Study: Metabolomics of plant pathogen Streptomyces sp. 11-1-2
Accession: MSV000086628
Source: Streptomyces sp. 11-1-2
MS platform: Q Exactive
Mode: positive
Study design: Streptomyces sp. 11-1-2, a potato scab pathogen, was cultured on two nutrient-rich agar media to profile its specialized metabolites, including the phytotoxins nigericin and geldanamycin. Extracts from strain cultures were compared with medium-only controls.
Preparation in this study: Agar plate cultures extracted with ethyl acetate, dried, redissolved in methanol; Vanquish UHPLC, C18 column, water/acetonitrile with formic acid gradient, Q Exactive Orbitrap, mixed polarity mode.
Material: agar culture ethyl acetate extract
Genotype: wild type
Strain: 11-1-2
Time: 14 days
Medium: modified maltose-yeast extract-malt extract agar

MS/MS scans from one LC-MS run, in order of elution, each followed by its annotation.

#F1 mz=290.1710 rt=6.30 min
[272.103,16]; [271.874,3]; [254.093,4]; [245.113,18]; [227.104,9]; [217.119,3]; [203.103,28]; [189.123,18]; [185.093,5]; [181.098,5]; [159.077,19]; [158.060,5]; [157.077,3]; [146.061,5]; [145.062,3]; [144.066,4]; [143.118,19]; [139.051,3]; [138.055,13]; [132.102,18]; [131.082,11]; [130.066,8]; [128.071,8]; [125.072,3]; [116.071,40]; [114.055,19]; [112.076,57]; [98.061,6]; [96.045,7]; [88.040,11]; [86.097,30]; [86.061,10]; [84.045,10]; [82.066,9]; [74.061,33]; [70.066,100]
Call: C12H24N3O5+; most likely C12H23N3O5 as [M+H]+. No structure assigned.
Annotated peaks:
- 245.113 C10H17N2O5+ (C2H7N lost)
- 227.104 C10H15N2O4+ (C2H9NO lost)
- 203.103 C8H15N2O4+ (C4H9NO lost)
- 189.123 C8H17N2O3+
- 185.093 C8H13N2O3+
- 181.098 C9H13N2O2+
- 159.077 C6H11N2O3+
- 158.060 C10H8NO+
- 146.061 C9H8NO+
- 143.118 C7H15N2O+
- 138.055 C7H8NO2+
- 132.102 C6H14NO2+
- 131.082 C5H11N2O2+
- 130.066 C9H8N+
- 128.071 C6H10NO2+
- 116.071 C5H10NO2+
- 114.055 C5H8NO2+
- 112.076 C6H10NO+
- 98.061 C5H8NO+
- 96.045 C5H6NO+
- 88.040 C3H6NO2+
- 86.097 C5H12N+
- 86.061 C4H8NO+
- 84.045 C4H6NO+
- 82.066 C5H8N+
- 74.061 C3H8NO+
- 70.066 C4H8N+

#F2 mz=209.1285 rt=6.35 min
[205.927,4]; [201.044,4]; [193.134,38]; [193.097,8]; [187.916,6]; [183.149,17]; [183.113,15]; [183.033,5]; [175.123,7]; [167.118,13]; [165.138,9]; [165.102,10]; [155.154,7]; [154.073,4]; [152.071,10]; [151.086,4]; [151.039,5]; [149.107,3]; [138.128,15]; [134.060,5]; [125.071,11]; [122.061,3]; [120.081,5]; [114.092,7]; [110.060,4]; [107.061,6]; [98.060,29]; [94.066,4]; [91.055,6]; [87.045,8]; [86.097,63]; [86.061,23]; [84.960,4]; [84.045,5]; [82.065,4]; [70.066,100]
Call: Composition C11H17N2O2+; not identified further. Likely class: Carboxylic acids and derivatives.
Annotated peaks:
- 193.097 C10H13N2O2+ (CH4 lost)
- 183.113 C9H15N2O2+ (C2H2 lost)
- 167.118 C9H15N2O+ (C2H2O lost)
- 165.138 C10H17N2+ (CO2 lost)
- 165.102 C9H13N2O+ (C2H4O lost)
- 152.071 C8H10NO2+ (C3H7N lost)
- 138.128 C9H16N+ (C2HNO2 lost)
- 134.060 C8H8NO+ (C3H9NO lost)
- 125.071 C6H9N2O+ (C5H8O lost)
- 120.081 C8H10N+ (C3H7NO2 lost)
- 114.092 C6H12NO+ (C5H5NO lost)
- 107.061 C6H7N2+
- 98.060 C5H8NO+
- 94.066 C6H8N+
- 91.055 C7H7+
- 87.045 C4H7O2+
- 86.097 C5H12N+
- 86.061 C4H8NO+
- 84.045 C4H6NO+
- 70.066 C4H8N+

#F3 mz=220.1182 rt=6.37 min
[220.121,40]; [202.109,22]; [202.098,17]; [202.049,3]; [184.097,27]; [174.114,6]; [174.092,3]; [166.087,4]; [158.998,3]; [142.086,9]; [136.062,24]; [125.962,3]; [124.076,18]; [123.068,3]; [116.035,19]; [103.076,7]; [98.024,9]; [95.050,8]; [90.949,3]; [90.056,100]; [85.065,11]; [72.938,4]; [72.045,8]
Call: Level 3: C9H17NO5 | [M+H]+ | pantothenic acid or isomer | CC(C)(CO)C(O)C(=O)NCCC(=O)O. Belongs to Organic oxygen compounds > Organooxygen compounds.
Annotated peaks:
- 220.121 precursor
- 202.109 C9H16NO4+ (H2O lost)
- 184.097 C9H14NO3+ (2 H2O lost)
- 174.114 C8H16NO3+ (CH2O2 lost)
- 166.087 C9H12NO2+ (3 H2O lost)
- 142.086 C7H12NO2+ (C2H6O3 lost)
- 124.076 C7H10NO+ (C2H8O4 lost)
- 116.035 C4H6NO3+
- 103.076 C5H11O2+
- 98.024 C4H4NO2+
- 95.050 C6H7O+
- 90.056 C3H8NO2+
- 85.065 C5H9O+
- 72.045 C3H6NO+

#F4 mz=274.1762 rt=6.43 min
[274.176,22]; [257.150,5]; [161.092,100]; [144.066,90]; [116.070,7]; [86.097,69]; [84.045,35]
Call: C12H24N3O4+; most likely C12H23N3O4 as [M+H]+. No structure assigned. Likely class: Carboxylic acids and derivatives.
Annotated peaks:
- 274.176 precursor
- 257.150 C12H21N2O4+ (NH3 lost)
- 161.092 C6H13N2O3+
- 144.066 C6H10NO3+
- 116.070 C5H10NO2+
- 86.097 C5H12N+
- 84.045 C4H6NO+
Structure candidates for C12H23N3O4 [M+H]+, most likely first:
- COC(=O)C(CCC(N)=O)NC(=O)C(N)CC(C)C (in silico) 13%
- CCC(C)C(N)C(=O)NC(CCC(N)=O)C(=O)OC (in silico) 5%
- not listed 82%

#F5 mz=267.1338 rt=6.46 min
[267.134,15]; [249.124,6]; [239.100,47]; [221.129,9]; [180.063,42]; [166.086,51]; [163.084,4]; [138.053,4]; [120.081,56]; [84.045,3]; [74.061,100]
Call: C13H18N2O4, [M+H]+: H-Thr-Phe-OH or an isomer (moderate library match). CC(O)C(N)C(=O)NC(Cc1ccccc1)C(=O)O. (Organic acids and derivatives / Carboxylic acids and derivatives).
Annotated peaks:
- 267.134 precursor
- 249.124 C13H17N2O3+ (H2O lost)
- 221.129 C12H17N2O2+ (CH2O2 lost)
- 166.086 C9H12NO2+
- 120.081 C8H10N+
- 84.045 C4H6NO+
- 74.061 C3H8NO+

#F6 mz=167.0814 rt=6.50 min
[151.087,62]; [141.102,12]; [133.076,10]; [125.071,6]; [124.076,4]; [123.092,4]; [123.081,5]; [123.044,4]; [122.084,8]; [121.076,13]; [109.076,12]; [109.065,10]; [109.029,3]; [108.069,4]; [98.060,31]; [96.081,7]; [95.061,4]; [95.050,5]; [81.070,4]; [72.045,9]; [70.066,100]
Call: Composition C8H11N2O2+; not identified further.
Annotated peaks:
- 125.071 C6H9N2O+ (C2H2O lost)
- 123.092 C7H11N2+ (CO2 lost)
- 123.044 C7H7O2+ (CH4N2 lost)
- 121.076 C7H9N2+ (CH2O2 lost)
- 109.076 C6H9N2+ (C2H2O2 lost)
- 109.065 C7H9O+ (CH2N2O lost)
- 98.060 C5H8NO+ (C3H3NO lost)
- 96.081 C6H10N+ (C2HNO2 lost)
- 95.061 C5H7N2+ (C3H4O2 lost)
- 95.050 C6H7O+ (C2H4N2O lost)
- 81.070 C6H9+ (C2H2N2O2 lost)
- 72.045 C3H6NO+ (C5H5NO lost)
- 70.066 C4H8N+ (C4H3NO2 lost)

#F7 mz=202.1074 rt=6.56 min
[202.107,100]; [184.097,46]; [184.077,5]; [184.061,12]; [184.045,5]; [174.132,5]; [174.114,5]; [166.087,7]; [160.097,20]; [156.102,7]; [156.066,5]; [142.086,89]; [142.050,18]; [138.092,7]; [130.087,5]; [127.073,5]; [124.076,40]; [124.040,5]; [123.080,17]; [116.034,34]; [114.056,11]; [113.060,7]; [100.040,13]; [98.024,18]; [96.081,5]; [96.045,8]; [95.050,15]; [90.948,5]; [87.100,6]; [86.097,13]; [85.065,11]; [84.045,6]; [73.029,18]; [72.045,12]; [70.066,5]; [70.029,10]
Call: Composition C9H16NO4+; not identified further. Likely class: Organooxygen compounds.
Annotated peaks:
- 202.107 precursor
- 184.097 C9H14NO3+ (H2O lost)
- 174.114 C8H16NO3+ (CO lost)
- 166.087 C9H12NO2+ (2 H2O lost)
- 160.097 C7H14NO3+ (C2H2O lost)
- 156.102 C8H14NO2+ (CH2O2 lost)
- 156.066 C7H10NO3+ (C2H6O lost)
- 142.086 C7H12NO2+ (C2H4O2 lost)
- 142.050 C6H8NO3+ (C3H8O lost)
- 138.092 C8H12NO+ (CH2O2 + H2O lost)
- 130.087 C6H12NO2+ (C3H4O2 lost)
- 124.076 C7H10NO+ (C2H6O3 lost)
- 124.040 C6H6NO2+ (C3H10O2 lost)
- 116.034 C4H6NO3+ (C5H10O lost)
- 114.056 C5H8NO2+ (C4H8O2 lost)
- 113.060 C6H9O2+ (C3H7NO2 lost)
- 100.040 C4H6NO2+
- 98.024 C4H4NO2+
- 96.081 C6H10N+
- 96.045 C5H6NO+
- 95.050 C6H7O+
- 86.097 C5H12N+
- 85.065 C5H9O+
- 84.045 C4H6NO+
- 73.029 C3H5O2+
- 72.045 C3H6NO+
- 70.066 C4H8N+
- 70.029 C3H4NO+

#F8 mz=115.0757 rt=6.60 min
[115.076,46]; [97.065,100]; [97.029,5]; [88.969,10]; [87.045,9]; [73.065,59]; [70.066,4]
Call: C6H11O2+; most likely C6H10O2 as [M+H]+. No structure assigned. Likely class: Lactones.
Annotated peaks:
- 115.076 precursor
- 97.065 C6H9O+ (H2O lost)
- 87.045 C4H7O2+ (C2H4 lost)
- 73.065 C4H9O+ (C2H2O lost)
Structure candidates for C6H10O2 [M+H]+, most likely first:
- 5-Hexanolide, CC1CCCC(=O)O1 18%
- 3-hexenoic acid, CCC=CCC(=O)O 8%
- Hexane-2,5-dione, CC(=O)CCC(C)=O 4%
- 4-ethyl-4-methyloxetan-2-one, CCC1(C)CC(=O)O1 3%
- Gamma-Caprolactone, CCC1CCC(=O)O1 3%
- not listed 64%

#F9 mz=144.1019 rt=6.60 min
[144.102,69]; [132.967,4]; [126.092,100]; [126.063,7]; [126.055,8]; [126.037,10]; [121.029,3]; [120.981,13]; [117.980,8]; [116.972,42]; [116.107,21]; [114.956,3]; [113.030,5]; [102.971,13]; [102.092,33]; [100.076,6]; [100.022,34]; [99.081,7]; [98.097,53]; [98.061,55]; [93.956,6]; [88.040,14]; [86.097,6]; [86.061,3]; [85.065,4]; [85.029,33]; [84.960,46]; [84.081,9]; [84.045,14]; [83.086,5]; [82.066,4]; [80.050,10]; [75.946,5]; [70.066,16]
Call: Composition C7H14NO2+; not identified further.
Annotated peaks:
- 144.102 precursor
- 126.092 C7H12NO+ (H2O lost)
- 116.107 C6H14NO+ (CO lost)
- 102.092 C5H12NO+ (C2H2O lost)
- 100.076 C5H10NO+ (C2H4O lost)
- 99.081 C6H11O+ (CH3NO lost)
- 98.097 C6H12N+ (CH2O2 lost)
- 98.061 C5H8NO+ (C2H6O lost)
- 88.040 C3H6NO2+ (C4H8 lost)
- 86.097 C5H12N+ (C2H2O2 lost)
- 85.029 C4H5O2+ (C3H9N lost)
- 84.081 C5H10N+ (C2H4O2 lost)
- 84.045 C4H6NO+ (C3H8O lost)
- 83.086 C6H11+ (CH3NO2 lost)
- 80.050 C5H6N+ (C2H8O2 lost)
- 70.066 C4H8N+ (C3H6O2 lost)

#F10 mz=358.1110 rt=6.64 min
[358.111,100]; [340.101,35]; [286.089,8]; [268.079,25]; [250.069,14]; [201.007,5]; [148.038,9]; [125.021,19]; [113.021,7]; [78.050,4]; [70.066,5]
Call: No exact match. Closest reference: N-Acetylmuramic Acid, CC(O)=NC1C(O)OC(CO)C(O)C1OC(C)C(=O)O ([M+Na]+ 316.1003), shifted by +42.0106 (+C2H2O). That gives C13H21NO9 ([M+Na]+). The link is tentative.
Annotated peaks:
- 358.111 precursor
- 340.101 C13H19NNaO8+ (H2O lost)
- 268.079 C10H15NNaO6+ (C3H6O3 lost)
- 250.069 C10H13NNaO5+
- 148.038 C6H7NNaO2+
- 125.021 C4H6NaO3+
- 113.021 C3H6NaO3+

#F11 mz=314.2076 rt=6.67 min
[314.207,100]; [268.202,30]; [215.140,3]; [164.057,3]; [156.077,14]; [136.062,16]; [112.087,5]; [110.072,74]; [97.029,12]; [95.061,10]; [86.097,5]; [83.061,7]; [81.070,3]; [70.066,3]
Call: Composition C15H28N3O4+; not identified further.
Annotated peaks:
- 314.207 precursor
- 268.202 C14H26N3O2+ (CH2O2 lost)
- 215.140 C10H19N2O3+ (C5H9NO lost)
- 156.077 C6H10N3O2+
- 112.087 C5H10N3+
- 110.072 C5H8N3+
- 97.029 C5H5O2+
- 95.061 C5H7N2+
- 86.097 C5H12N+
- 83.061 C4H7N2+
- 81.070 C6H9+

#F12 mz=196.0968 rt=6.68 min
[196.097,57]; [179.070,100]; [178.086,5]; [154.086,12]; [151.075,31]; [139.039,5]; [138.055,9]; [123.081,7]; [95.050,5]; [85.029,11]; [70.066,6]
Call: C10H14NO3+; most likely C10H13NO3 as [M+H]+. No structure assigned. Likely class: Pyrans.
Annotated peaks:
- 196.097 precursor
- 179.070 C10H11O3+ (NH3 lost)
- 178.086 C10H12NO2+ (H2O lost)
- 154.086 C8H12NO2+ (C2H2O lost)
- 151.075 C9H11O2+ (CH3NO lost)
- 139.039 C7H7O3+ (C3H7N lost)
- 138.055 C7H8NO2+ (C3H6O lost)
- 123.081 C8H11O+ (C2H3NO2 lost)
- 95.050 C6H7O+
- 85.029 C4H5O2+
- 70.066 C4H8N+
Structure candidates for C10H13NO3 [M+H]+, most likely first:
- Cc1cc(O)c(C2CCCN2)c(=O)o1 (in silico) 19%
- not listed 81%
